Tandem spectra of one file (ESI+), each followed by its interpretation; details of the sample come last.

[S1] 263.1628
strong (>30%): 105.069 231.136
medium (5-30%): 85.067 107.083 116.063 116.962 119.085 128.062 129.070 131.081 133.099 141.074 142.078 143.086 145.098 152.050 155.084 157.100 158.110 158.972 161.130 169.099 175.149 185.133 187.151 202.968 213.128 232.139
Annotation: Composition C16H23O3+; not identified further. (p = 0.97). It comes off at 3.0 min.

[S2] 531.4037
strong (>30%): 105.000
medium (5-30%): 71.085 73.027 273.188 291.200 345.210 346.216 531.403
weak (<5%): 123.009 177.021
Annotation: Likely formula C30H58O5S ([M+H]+, ion C30H59O5S+). Likely class: Carboxylic acids and derivatives. (p = 0.99). It comes off at 5.8 min.
Ranked candidates for C30H58O5S [M+H]+: Didodecyl 3,3'-sulphinylbispropionate, CCCCCCCCCCCCOC(=O)CC[S+]([O-])CCC(=O)OCCCCCCCCCCCC: 0.44 | CCCCCCCCCCCCOC(=O)CCSCCC(=O)OCCCCCCC(O)CCCCC: 0.04 | CCCCCCCCCCCCOC(=O)CCSCC(O)C(=O)OCCCCCCCCCCCC: 0.03 | CCCCCCCCCCCCOC(=O)CCSCCC(=O)OCCCCCCCCCCCCO (in silico): 0.03 | not listed: 0.46

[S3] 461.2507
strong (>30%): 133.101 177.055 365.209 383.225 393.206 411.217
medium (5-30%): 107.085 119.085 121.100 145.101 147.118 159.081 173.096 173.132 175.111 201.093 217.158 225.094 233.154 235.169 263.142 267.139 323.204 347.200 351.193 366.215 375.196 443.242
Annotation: Composition C26H37O7+; not identified further. (p = 0.98). It comes off at 3.3 min.
Ranked candidates: C=C1CC2C(C)(CCC(=O)O)C(C(C)(C)O)CCC2(C)C2(C(=O)OC)C(=O)C(C)(O)C(=O)C12C as [M+H-H2O]+: 0.30 | preaustinoid A1, C=C1C2(C)CC3C4(C)CCC(=O)OC(C)(C)C4CCC3(C)C1(C(=O)OC)C(=O)C(C)(O)C2=O as [M+H]+: 0.10 | not listed: 0.60

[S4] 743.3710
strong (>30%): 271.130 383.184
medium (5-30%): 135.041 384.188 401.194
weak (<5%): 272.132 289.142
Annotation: Composition C42H56NaO10+; not identified further. (p = 0.96). It comes off at 3.9 min.

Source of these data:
Instrument: Maxis II HD Bruker q-TOF
Run type: standard
Data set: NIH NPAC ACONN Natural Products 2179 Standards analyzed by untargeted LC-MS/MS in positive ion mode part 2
